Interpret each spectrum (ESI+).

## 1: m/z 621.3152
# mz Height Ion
621.3148 10000 precursor
509.1891 4126 C25H35O7P2+
271.2076 2244 C19H27O+
433.1574 2220 C19H31O7P2+
279.1165 2198 C15H20O3P+
335.1796 1711 C19H28O3P+
453.1264 1698 C21H27O7P2+
223.0535 1279 C11H12O3P+
215.1446 1166 C15H19O+
565.2520 627 C29H43O7P2+ (C4H8 lost)
213.1655 402 C16H21+
159.0817 392 C11H11O+
243.1762 388 C17H23O+
377.0946 341 C15H23O7P2+
193.0428 323
310.3125 276
147.1178 265 C11H15+
397.0632 217 C17H19O7P2+
338.3442 214
241.1969 206 C18H25+
244.9990 187 C5H11O7P2+
297.1279 168 C15H22O4P+
ID: C33H51O7P2+; most likely C33H50O7P2 as [M+H]+. No structure assigned. Class: Benzene and substituted derivatives. Retention 64.8 min.
Possible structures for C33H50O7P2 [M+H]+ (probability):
- 0.30 CC(C)(C)c1ccc(OP2OCC3(CO2)COP(=O)(Oc2ccc(C(C)(C)C)cc2C(C)(C)C)OC3)c(C(C)(C)C)c1
- 0.04 CC(C)(C)c1ccc(OP2(=O)OCC3(CO2)COP(=O)(c2ccc(C(C)(C)C)cc2C(C)(C)C)OC3)c(C(C)(C)C)c1 (in silico)
- 0.66 other

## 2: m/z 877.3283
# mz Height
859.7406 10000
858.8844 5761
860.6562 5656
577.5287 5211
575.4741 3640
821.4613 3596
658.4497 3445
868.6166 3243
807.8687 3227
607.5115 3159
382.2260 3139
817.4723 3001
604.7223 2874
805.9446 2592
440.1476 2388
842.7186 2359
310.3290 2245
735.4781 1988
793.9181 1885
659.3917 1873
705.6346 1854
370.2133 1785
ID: Unassigned. Retention 65.0 min.

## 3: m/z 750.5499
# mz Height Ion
387.2924 10000 C25H39O3+
361.2766 6646 C23H37O3+
390.2800 2098 C20H41NO4P+
364.2639 1614 C18H39NO4P+
119.0865 1360 C9H11+
95.0863 1143 C7H11+
93.0707 1126 C7H9+
292.3019 1102 C20H38N+
203.1810 1100 C15H23+
133.1022 1051 C10H13+
91.0550 1044 C7H7+
121.1021 995 C9H13+
105.0707 959 C8H9+
107.0864 917 C8H11+
266.2864 879 C18H36N+
131.0865 783 C10H11+
129.0556 728 C6H9O3+
147.1180 610 C11H15+
109.1021 554 C8H13+
269.2285 500 C20H29+
117.0706 490 C9H9+
135.1180 480 C10H15+
ID: Ion formula C43H77NO7P+; adduct and structure open. Class: Glycerophospholipids. Retention 64.4 min.

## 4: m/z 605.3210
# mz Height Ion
279.1166 10000 C15H20O3P+
605.3199 6650 precursor
271.2077 5869 C19H27O+
335.1796 4717 C19H28O3P+
215.1446 2627 C15H19O+
223.0536 1959 C11H12O3P+
297.1273 1554
213.1655 1127 C16H21+
159.0816 977 C11H11O+
243.1760 934 C17H23O+
193.0427 798
343.0886 795
241.0643 775
493.1946 629
361.0988 619
549.2577 583
225.0692 402
ID: Level 2: Bis (2,4-di-tert-butylphenyl) pentaerythritol diphosphite | C33H50O6P2 | [M+H]+ | CC(C)(C)c1ccc(OP2OCC3(CO2)COP(Oc2ccc(C(C)(C)C)cc2C(C)(C)C)OC3)c(C(C)(C)C)c1 Regioisomers cannot be ruled out by MS2. Retention 63.3 min.

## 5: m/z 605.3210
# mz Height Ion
279.1165 10000 C15H20O3P+
605.3199 7192 precursor
271.2076 5786 C19H27O+
335.1795 4851 C19H28O3P+
215.1446 2737 C15H19O+
223.0535 2181 C11H12O3P+
297.1270 1417
243.1761 1044 C17H23O+
213.1654 993 C16H21+
159.0815 991 C11H11O+
343.0884 898
241.0643 822
493.1940 712
193.0426 711
361.0991 659
417.1613 450
549.2574 449
399.1516 421
ID: Neutral formula C33H50O6P2 ([M+H]+); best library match Bis (2,4-di-tert-butylphenyl) pentaerythritol diphosphite, SMILES c1c(C(C)(C)C)ccc(OP2OCC3(CO2)COP(Oc2ccc(C(C)(C)C)cc2C(C)(C)C)OC3)c1C(C)(C)C. Retention 64.4 min.

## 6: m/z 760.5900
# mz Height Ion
184.0749 10000 C5H15NO4P+
314.3079 2068 C19H40NO2+
ID: C42H83NO8P+; most likely C42H82NO8P as [M+H]+. No structure assigned. Class: Glycerophospholipids. Retention 65.0 min.

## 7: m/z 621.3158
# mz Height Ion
621.3146 10000 precursor
509.1888 4155 C25H35O7P2+
271.2076 2283 C19H27O+
433.1572 2271 C19H31O7P2+
279.1164 2238 C15H20O3P+
453.1262 1676 C21H27O7P2+
335.1794 1581 C19H28O3P+
223.0534 1388 C11H12O3P+
215.1444 1168 C15H19O+
565.2516 648 C29H43O7P2+ (C4H8 lost)
213.1653 485 C16H21+
159.0816 384 C11H11O+
243.1762 381 C17H23O+
193.0426 319
377.0944 317 C15H23O7P2+
147.1179 297 C11H15+
397.0632 186 C17H19O7P2+
244.9996 174 C5H11O7P2+
241.1967 172 C18H25+
310.3117 172
338.3439 167
ID: C33H51O7P2+; most likely C33H50O7P2 as [M+H]+. No structure assigned. Retention 63.8 min.
Possible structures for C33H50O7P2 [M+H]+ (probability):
- 0.30 CC(C)(C)c1ccc(OP2OCC3(CO2)COP(=O)(Oc2ccc(C(C)(C)C)cc2C(C)(C)C)OC3)c(C(C)(C)C)c1
- 0.04 CC(C)(C)c1ccc(OP2(=O)OCC3(CO2)COP(=O)(c2ccc(C(C)(C)C)cc2C(C)(C)C)OC3)c(C(C)(C)C)c1 (in silico)
- 0.66 other

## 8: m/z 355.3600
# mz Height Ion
355.3593 10000 precursor
103.0762 8604 C5H11O2+
97.1020 5449 C7H13+
95.0864 4177 C7H11+
117.0919 3616 C6H13O2+
135.1178 3486 C10H15+
149.1336 2971 C11H17+
139.1129 2920 C9H15O+
121.1022 2917 C9H13+
109.1021 2759 C8H13+
125.0971 2729 C8H13O+
153.1286 2642 C10H17O+
163.1495 2346 C12H19+
97.0657 2145 C6H9O+
101.0606 2031 C5H9O2+
285.0117 2018
111.0813 1837 C7H11O+
111.1176 1824 C8H15+
107.0864 1816 C8H11+
215.2022 1741 C13H27O2+
131.1077 1735 C7H15O2+
257.2495 1692 C16H33O2+ (C7H14 lost)
ID: Ion formula C23H47O2+; adduct and structure open. Class: Fatty Acyls. Retention 64.6 min.

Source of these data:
Organism: Mus musculus
Acquired on: LTQ Orbitrap Velos
Study design: Lipidomics of mouse dendritic cells infected with wild-type West Nile virus (NY strain), compared with mock-inoculated and untreated cells. Cells were sampled over a time course from 0 to 24 hours with two biological replicates per condition.
Preparation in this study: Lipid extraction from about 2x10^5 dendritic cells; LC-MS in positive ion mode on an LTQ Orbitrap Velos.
Time: 4 h
Treatment: mock inoculum
Method: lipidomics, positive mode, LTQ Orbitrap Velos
Material: dendritic cells
Study: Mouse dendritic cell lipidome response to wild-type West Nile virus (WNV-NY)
